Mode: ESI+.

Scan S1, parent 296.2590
79.054 [228] "C6H7+"
81.070 [1000] "C6H9+"
83.086 [389] "C6H11+"
85.101 [233] "C6H13+"
93.070 [476] "C7H9+"
95.086 [952] "C7H11+"
107.086 [522] "C8H11+"
109.101 [557] "C8H13+"
119.085 [198] "C9H11+"
121.101 [700] "C9H13+"
123.117 [290] "C9H15+"
125.096 [189] "C8H13O+"
133.101 [179] "C10H13+"
135.117 [551] "C10H15+"
137.132 [298] "C10H17+"
147.117 [217] "C11H15+"
149.133 [271] "C11H17+"
153.127 [208] "C10H17O+"
155.143 [280] "C10H19O+"
163.148 [175] "C12H19+"
177.163 [180] "C13H21+"
205.112 [222]
222.121 [337]
223.123 [709]
233.226 [417] "C17H29+ (CH5NO2 lost)"
243.211 [397] "C18H27+ (2 H2O + NH3 lost)"
261.221 [658] "C18H29O+ (H2O + NH3 lost)"
279.232 [614] "C18H31O2+ (NH3 lost)"
Annotation: The ion is C18H34NO2+. (p = 0.96). RT 10.4 min.

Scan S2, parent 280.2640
81.070 [867] "C6H9+"
83.086 [523] "C6H11+"
91.054 [142] "C7H7+"
93.070 [233] "C7H9+"
95.086 [1000] "C7H11+"
97.101 [374] "C7H13+"
100.076 [148] "C5H10NO+"
105.070 [169] "C8H9+"
107.086 [303] "C8H11+"
109.101 [643] "C8H13+"
111.080 [149] "C7H11O+"
114.091 [129] "C6H12NO+"
119.086 [252] "C9H11+"
121.101 [331] "C9H13+"
123.117 [323] "C9H15+"
128.107 [124] "C7H14NO+"
133.101 [358] "C10H13+"
135.117 [221] "C10H15+"
137.096 [223] "C9H13O+"
137.133 [162] "C10H17+"
147.117 [329] "C11H15+"
149.133 [145] "C11H17+"
161.132 [227]
163.148 [182] "C12H19+"
165.164 [122] "C12H21+"
245.226 [713] "C18H29+ (H2O + NH3 lost)"
263.237 [686] "C18H31O+ (NH3 lost)"
280.263 [546] "precursor"
Annotation: The ion is C18H34NO+. (p = 0.99). RT 10.4 min.

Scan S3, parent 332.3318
91.054 [58] "C7H7+"
119.086 [1000] "C9H11+"
212.237 [141] "C14H30N+"
214.253 [27]
332.331 [520] "precursor"
Annotation: The ion is C23H42N+. (p = 1.00). RT 10.4 min.

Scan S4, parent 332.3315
91.054 [427] "C7H7+"
119.086 [32] "C9H11+"
240.269 [264] "C16H34N+ (C7H8 lost)"
332.331 [1000] "precursor"
Annotation: [M]+ of C23H42N: Benzyl-dimethyl-tetradecylammonium, CCCCCCCCCCCCCC[N+](C)(C)Cc1ccccc1, or an isomer much like it. (p = 0.98). RT 10.5 min.
Structure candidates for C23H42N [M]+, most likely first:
- Benzyl-dimethyl-tetradecylammonium, CCCCCCCCCCCCCC[N+](C)(C)Cc1ccccc1, p=0.49
- none of these, p=0.51

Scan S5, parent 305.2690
81.070 [218] "C6H9+"
83.086 [223] "C6H11+"
85.101 [259] "C6H13+"
89.060 [1000]
91.054 [399] "C7H7+"
92.057 [157]
95.085 [264] "C7H11+"
105.070 [139] "C8H9+"
107.085 [222] "C8H11+"
109.101 [255] "C8H13+"
119.085 [169] "C9H11+"
121.101 [168] "C9H13+"
133.101 [147] "C10H13+"
135.116 [144] "C10H15+"
149.042 [137]
151.096 [317] "C6H15O4+"
161.042 [199]
161.132 [138] "C12H17+"
173.132 [133]
175.057 [486]
189.073 [557]
203.089 [426]
213.240 [211]
217.105 [492]
231.120 [545]
245.136 [263]
273.184 [189]
287.235 [238]
Annotation: Ion C17H37O4+, likely [M+H]+ of C17H36O4; structure open. (p = 0.97). RT 10.7 min.
Structure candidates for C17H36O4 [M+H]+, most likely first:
- 2-[2-(2-undecoxyethoxy)ethoxy]ethanol, CCCCCCCCCCCOCCOCCOCCO, p=0.27
- none of these, p=0.73

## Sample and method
Source given for the study: environmental samples
MS platform: Q Exactive
Preparation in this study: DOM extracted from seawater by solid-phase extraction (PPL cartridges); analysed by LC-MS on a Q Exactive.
Setting: coral reef
Material: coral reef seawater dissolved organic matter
Extract: solid-phase extraction (PPL)
Method: Q Exactive LC-MS
Project: DOM - Curacao Coral Reef
Repository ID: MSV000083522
